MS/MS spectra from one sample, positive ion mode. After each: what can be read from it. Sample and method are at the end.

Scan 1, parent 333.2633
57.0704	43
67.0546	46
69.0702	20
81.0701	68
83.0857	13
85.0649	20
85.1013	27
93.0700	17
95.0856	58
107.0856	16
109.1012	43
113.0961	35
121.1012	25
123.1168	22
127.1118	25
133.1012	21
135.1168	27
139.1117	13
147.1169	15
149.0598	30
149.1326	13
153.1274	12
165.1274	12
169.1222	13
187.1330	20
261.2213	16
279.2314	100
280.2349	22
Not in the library, but it fragments like FA 18:1;O2 offset by +18.0106 = +H2O. That gives C18H37O5+. Suggests water added: a hydrated form, or a less dehydrated ion of the same compound. The formula is firmer than the structure. Observed at 203 s.
Assigned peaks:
  57.0704: C4H9+
  67.0546: C5H7+
  69.0702: C5H9+
  81.0701: C6H9+
  83.0857: C6H11+
  85.0649: C5H9O+
  85.1013: C6H13+
  93.0700: C7H9+
  95.0856: C7H11+
  107.0856: C8H11+
  109.1012: C8H13+
  113.0961: C7H13O+
  121.1012: C9H13+
  123.1168: C9H15+
  127.1118: C8H15O+
  133.1012: C10H13+
  135.1168: C10H15+
  139.1117: C9H15O+
  147.1169: C11H15+
  149.1326: C11H17+
  153.1274: C10H17O+
  165.1274: C11H17O+
  169.1222: C10H17O2+
  187.1330: C10H19O3+
  261.2213: C18H29O+ (loss of H8O4)
  279.2314: C18H31O2+ (loss of 3 H2O)

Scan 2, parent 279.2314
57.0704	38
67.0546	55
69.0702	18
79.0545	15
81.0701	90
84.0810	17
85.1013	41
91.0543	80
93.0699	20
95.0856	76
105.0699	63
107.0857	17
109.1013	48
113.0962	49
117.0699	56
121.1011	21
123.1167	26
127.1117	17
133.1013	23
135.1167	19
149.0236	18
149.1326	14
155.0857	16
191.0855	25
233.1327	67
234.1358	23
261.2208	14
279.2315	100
Formula only (level 4): ion C18H31O2+; adduct uncertain. Possibly an in-source product of scan 1. Observed at 203 s.
Assigned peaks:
  57.0704: C4H9+
  67.0546: C5H7+
  69.0702: C5H9+
  79.0545: C6H7+
  81.0701: C6H9+
  85.1013: C6H13+
  91.0543: C7H7+
  93.0699: C7H9+
  95.0856: C7H11+
  105.0699: C8H9+
  107.0857: C8H11+
  109.1013: C8H13+
  113.0962: C7H13O+
  117.0699: C9H9+
  121.1011: C9H13+
  123.1167: C9H15+
  127.1117: C8H15O+
  133.1013: C10H13+
  135.1167: C10H15+
  149.1326: C11H17+
  261.2208: C18H29O+ (loss of H2O)
  279.2315: C18H31O2+ precursor

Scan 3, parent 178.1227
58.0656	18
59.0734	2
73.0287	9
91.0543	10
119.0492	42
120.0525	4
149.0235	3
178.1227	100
The ion is C11H16NO+. Likely class: Benzene and substituted derivatives. Observed at 204 s.
Assigned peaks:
  58.0656: C3H8N+
  91.0543: C7H7+ (loss of C4H9NO)
  119.0492: C8H7O+ (loss of C3H9N)
  178.1227: C11H16NO+ precursor
Structure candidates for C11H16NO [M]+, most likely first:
  (3-formylphenyl)methyl-trimethylazanium, C[N+](C)(C)Cc1cccc(C=O)c1: 34%
  (2-formylphenyl)methyl-trimethylazanium, C[N+](C)(C)Cc1ccccc1C=O: 27%
  trimethyl(phenacyl)azanium, C[N+](C)(C)CC(=O)c1ccccc1: 16%
  (4-formylphenyl)methyl-trimethylazanium, C[N+](C)(C)Cc1ccc(C=O)cc1: 4%
  other: 19%

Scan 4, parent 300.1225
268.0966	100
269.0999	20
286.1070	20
C17H18NO4+; most likely C17H17NO4 as [M+H]+. No structure assigned. Likely class: Coumarins and derivatives. Observed at 201 s.
Assigned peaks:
  268.0966: C16H14NO3+ (loss of CH4O)
  286.1070: C16H16NO4+ (loss of CH2)
Structure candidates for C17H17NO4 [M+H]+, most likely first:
  COC(=O)c1cc2cc3c4c(c2oc1=O)CCCN4CCC3 (in silico): 20%
  other: 80%

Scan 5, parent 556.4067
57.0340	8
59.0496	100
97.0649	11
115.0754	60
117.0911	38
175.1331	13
C27H58NO10+; most likely C27H54O10 as [M+NH4]+. No structure assigned. Likely class: Organooxygen compounds. Observed at 206 s.
Assigned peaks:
  57.0340: C3H5O+
  59.0496: C3H7O+
  97.0649: C6H9O+
  115.0754: C6H11O2+
  117.0911: C6H13O2+
  175.1331: C9H19O3+
Structure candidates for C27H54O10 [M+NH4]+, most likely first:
  CC(O)COC(C)COC(C)COC(C)COC(C)COC(C)COC(C)COC(C)COCC1CO1 (in silico): 11%
  CC(CO)OCC(C)OCC(C)OCC(C)OCC(C)OCC(C)OCC(C)OCC(C)OCC1CO1 (in silico): 3%
  other: 86%

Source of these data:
Organism or sample type: Homo sapiens
Acquired on: Q Exactive
Run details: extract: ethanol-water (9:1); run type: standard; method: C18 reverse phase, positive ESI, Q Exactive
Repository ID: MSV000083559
